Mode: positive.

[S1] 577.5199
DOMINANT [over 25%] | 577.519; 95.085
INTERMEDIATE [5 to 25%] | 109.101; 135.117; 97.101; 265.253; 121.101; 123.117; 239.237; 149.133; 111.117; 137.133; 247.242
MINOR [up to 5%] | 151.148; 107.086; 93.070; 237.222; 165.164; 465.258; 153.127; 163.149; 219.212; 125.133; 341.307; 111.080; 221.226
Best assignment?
Composition C37H69O4+; not identified further. Retention time: 49.6 min.
Peak formulas, by exact mass: 93.070 = C7H9+ | 95.085 = C7H11+ | 97.101 = C7H13+ | 107.086 = C8H11+ | 109.101 = C8H13+ | 111.080 = C7H11O+ | 111.117 = C8H15+ | 121.101 = C9H13+ | 123.117 = C9H15+ | 125.133 = C9H17+ | 135.117 = C10H15+ | 137.133 = C10H17+ | 149.133 = C11H17+ | 151.148 = C11H19+ | 153.127 = C10H17O+ | 163.149 = C12H19+ | 165.164 = C12H21+ | 219.212 = C16H27+ | 221.226 = C16H29+ | 237.222 = C16H29O+ | 239.237 = C16H31O+ | 247.242 = C18H31+ | 265.253 = C18H33O+ | 341.307 = C21H41O3+ | 577.519 = precursor

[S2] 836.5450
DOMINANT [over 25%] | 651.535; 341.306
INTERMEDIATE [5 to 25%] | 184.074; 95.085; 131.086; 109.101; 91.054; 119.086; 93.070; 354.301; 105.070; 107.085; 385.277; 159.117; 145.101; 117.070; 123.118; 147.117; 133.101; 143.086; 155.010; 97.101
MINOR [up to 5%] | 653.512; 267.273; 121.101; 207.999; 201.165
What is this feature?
Lipid: PS 40:6 (C46H78NO10P, [M+H]+). Only the total of carbons and double bonds is known. Retention time: 49.7 min.
Peak formulas, by exact mass: 91.054 = C7H7+ | 93.070 = C7H9+ | 95.085 = C7H11+ | 97.101 = C7H13+ | 105.070 = C8H9+ | 107.085 = C8H11+ | 109.101 = C8H13+ | 117.070 = C9H9+ | 119.086 = C9H11+ | 121.101 = C9H13+ | 123.118 = C9H15+ | 131.086 = C10H11+ | 133.101 = C10H13+ | 143.086 = C11H11+ | 145.101 = C11H13+ | 147.117 = C11H15+ | 155.010 = C3H8O5P+ | 159.117 = C12H15+ | 201.165 = C15H21+ | 341.306 = C21H41O3+ | 354.301 = C21H40NO3+

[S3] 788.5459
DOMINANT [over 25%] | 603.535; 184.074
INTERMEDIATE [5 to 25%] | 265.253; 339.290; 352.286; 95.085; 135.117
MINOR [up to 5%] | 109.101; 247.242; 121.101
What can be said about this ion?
Fragments are those of a phosphatidylserine. Mass fits PS 36:2, C42H78NO10P, as [M+H]+. Sum composition; the individual chains are not resolved. Retention time: 50.0 min.
Peak formulas, by exact mass: 95.085 = C7H11+ | 109.101 = C8H13+ | 121.101 = C9H13+ | 135.117 = C10H15+ | 247.242 = C18H31+ | 265.253 = C18H33O+ | 339.290 = C21H39O3+ | 352.286 = C21H38NO3+ | 603.535 = C39H71O4+

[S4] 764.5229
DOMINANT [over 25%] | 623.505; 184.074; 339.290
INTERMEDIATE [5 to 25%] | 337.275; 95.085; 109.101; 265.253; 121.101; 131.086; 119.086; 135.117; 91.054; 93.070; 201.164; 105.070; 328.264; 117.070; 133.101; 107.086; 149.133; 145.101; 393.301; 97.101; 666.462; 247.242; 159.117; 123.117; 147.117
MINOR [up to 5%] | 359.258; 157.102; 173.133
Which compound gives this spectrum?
Composition C43H75NO8P+; not identified further. Likely class: Glycerophospholipids. Retention time: 52.0 min.
Peak formulas, by exact mass: 91.054 = C7H7+ | 93.070 = C7H9+ | 95.085 = C7H11+ | 97.101 = C7H13+ | 105.070 = C8H9+ | 107.086 = C8H11+ | 109.101 = C8H13+ | 117.070 = C9H9+ | 119.086 = C9H11+ | 121.101 = C9H13+ | 123.117 = C9H15+ | 131.086 = C10H11+ | 133.101 = C10H13+ | 135.117 = C10H15+ | 145.101 = C11H13+ | 147.117 = C11H15+ | 149.133 = C11H17+ | 157.102 = C12H13+ | 159.117 = C12H15+ | 173.133 = C13H17+ | 184.074 = C5H15NO4P+ | 201.164 = C15H21+ | 247.242 = C18H31+ | 265.253 = C18H33O+ | 328.264 = C22H34NO+ | 337.275 = C21H37O3+ | 339.290 = C21H39O3+ | 359.258 = C23H35O3+ | 393.301 = C24H41O4+ | 623.505 = C41H67O4+

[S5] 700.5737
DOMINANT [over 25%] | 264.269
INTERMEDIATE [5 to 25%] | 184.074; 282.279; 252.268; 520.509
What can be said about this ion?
HexCer 18:1;O2/16:0, C40H77NO8, [M+H]+; hexosylceramide by its class-specific fragments. Retention time: 52.1 min.
Peak formulas, by exact mass: 252.268 = C17H34N+ | 264.269 = C18H34N+ | 282.279 = C18H36NO+ | 520.509 = C34H66NO2+

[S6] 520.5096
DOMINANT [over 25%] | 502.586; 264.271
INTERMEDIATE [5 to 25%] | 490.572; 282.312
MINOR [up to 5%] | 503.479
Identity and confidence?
Level 3: Cer 18:1;O2/16:0 | C34H67NO3 | [M+H-H2O]+. Retention time: 52.3 min.

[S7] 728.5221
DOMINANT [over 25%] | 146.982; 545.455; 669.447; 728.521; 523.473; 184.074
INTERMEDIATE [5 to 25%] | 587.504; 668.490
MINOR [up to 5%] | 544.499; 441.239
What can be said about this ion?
Composition C38H76NNaO8P+; not identified further. Likely class: Glycerophospholipids. Retention time: 52.9 min.
Peak formulas, by exact mass: 146.982 = C2H5NaO4P+ | 441.239 = C21H39NaO6P+ | 523.473 = C33H63O4+ | 669.447 = C35H67NaO8P+ loss of C3H9N | 728.521 = precursor

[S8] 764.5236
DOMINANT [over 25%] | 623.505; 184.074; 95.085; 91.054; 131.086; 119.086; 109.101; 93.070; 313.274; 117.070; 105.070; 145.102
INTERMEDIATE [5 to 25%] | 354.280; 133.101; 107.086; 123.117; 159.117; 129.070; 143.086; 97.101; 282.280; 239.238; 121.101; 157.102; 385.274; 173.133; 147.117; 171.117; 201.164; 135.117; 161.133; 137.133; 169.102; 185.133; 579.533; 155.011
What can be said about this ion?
Composition C43H75NO8P+; not identified further. Likely class: Glycerophospholipids. Retention time: 53.1 min.
Peak formulas, by exact mass: 91.054 = C7H7+ | 93.070 = C7H9+ | 95.085 = C7H11+ | 97.101 = C7H13+ | 105.070 = C8H9+ | 107.086 = C8H11+ | 109.101 = C8H13+ | 117.070 = C9H9+ | 119.086 = C9H11+ | 121.101 = C9H13+ | 123.117 = C9H15+ | 129.070 = C10H9+ | 131.086 = C10H11+ | 133.101 = C10H13+ | 135.117 = C10H15+ | 137.133 = C10H17+ | 143.086 = C11H11+ | 145.102 = C11H13+ | 147.117 = C11H15+ | 155.011 = C3H8O5P+ | 157.102 = C12H13+ | 159.117 = C12H15+ | 161.133 = C12H17+ | 169.102 = C13H13+ | 171.117 = C13H15+ | 173.133 = C13H17+ | 184.074 = C5H15NO4P+ | 185.133 = C14H17+ | 201.164 = C15H21+ | 239.238 = C16H31O+ | 282.280 = C18H36NO+ | 313.274 = C19H37O3+ | 354.280 = C24H36NO+ | 385.274 = C25H37O3+ | 579.533 = C37H71O4+ | 623.505 = C41H67O4+

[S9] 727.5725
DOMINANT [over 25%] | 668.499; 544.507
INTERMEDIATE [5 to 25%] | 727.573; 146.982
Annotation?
C39H81N2NaO6P+; most likely C39H81N2O6P as [M+Na]+. No structure assigned. Likely class: Sphingolipids. Retention time: 53.4 min.
Peak formulas, by exact mass: 146.982 = C2H5NaO4P+ | 668.499 = C36H72NNaO6P+ loss of C3H9N | 727.573 = precursor

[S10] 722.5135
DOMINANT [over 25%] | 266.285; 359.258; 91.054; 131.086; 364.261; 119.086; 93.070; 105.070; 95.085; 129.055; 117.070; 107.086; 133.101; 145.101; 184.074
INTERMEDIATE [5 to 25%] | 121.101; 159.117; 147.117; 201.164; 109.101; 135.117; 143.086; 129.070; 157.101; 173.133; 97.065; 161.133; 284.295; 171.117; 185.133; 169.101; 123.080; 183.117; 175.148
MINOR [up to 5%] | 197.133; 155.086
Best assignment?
C41H72NO7P, seen as [M+H]+: PE O-36:6. Retention time: 53.5 min.
Peak formulas, by exact mass: 91.054 = C7H7+ | 93.070 = C7H9+ | 95.085 = C7H11+ | 97.065 = C6H9O+ | 105.070 = C8H9+ | 107.086 = C8H11+ | 109.101 = C8H13+ | 117.070 = C9H9+ | 119.086 = C9H11+ | 121.101 = C9H13+ | 123.080 = C8H11O+ | 129.055 = C6H9O3+ | 129.070 = C10H9+ | 131.086 = C10H11+ | 133.101 = C10H13+ | 135.117 = C10H15+ | 143.086 = C11H11+ | 145.101 = C11H13+ | 147.117 = C11H15+ | 157.101 = C12H13+ | 159.117 = C12H15+ | 161.133 = C12H17+ | 169.101 = C13H13+ | 171.117 = C13H15+ | 173.133 = C13H17+ | 175.148 = C13H19+ | 183.117 = C14H15+ | 184.074 = C5H15NO4P+ | 185.133 = C14H17+ | 197.133 = C15H17+ | 201.164 = C15H21+ | 266.285 = C18H36N+ | 284.295 = C18H38NO+ | 359.258 = C23H35O3+ | 364.261 = C18H39NO4P+

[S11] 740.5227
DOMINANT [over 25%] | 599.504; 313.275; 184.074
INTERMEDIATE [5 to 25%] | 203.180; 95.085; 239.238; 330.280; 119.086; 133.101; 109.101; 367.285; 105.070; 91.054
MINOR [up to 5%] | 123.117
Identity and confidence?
Composition C41H75NO8P+; not identified further. Likely class: Glycerophospholipids. Retention time: 53.7 min.
Peak formulas, by exact mass: 91.054 = C7H7+ | 95.085 = C7H11+ | 105.070 = C8H9+ | 109.101 = C8H13+ | 119.086 = C9H11+ | 123.117 = C9H15+ | 133.101 = C10H13+ | 184.074 = C5H15NO4P+ | 203.180 = C15H23+ | 239.238 = C16H31O+ | 313.275 = C19H37O3+ | 330.280 = C22H36NO+ | 367.285 = C22H39O4+ | 599.504 = C39H67O4+

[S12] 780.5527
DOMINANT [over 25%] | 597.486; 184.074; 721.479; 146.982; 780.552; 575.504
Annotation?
C42H80NNaO8P+; most likely C42H80NO8P as [M+Na]+. No structure assigned. Likely class: Glycerophospholipids. Retention time: 54.0 min.
Peak formulas, by exact mass: 146.982 = C2H5NaO4P+ | 721.479 = C39H71NaO8P+ loss of C3H9N | 780.552 = precursor

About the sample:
Source: Homo sapiens
Instrument: LTQ Orbitrap Velos
Time: 12 h
Treatment: icMERS-CoV infection
Material: primary lung fibroblasts
Method: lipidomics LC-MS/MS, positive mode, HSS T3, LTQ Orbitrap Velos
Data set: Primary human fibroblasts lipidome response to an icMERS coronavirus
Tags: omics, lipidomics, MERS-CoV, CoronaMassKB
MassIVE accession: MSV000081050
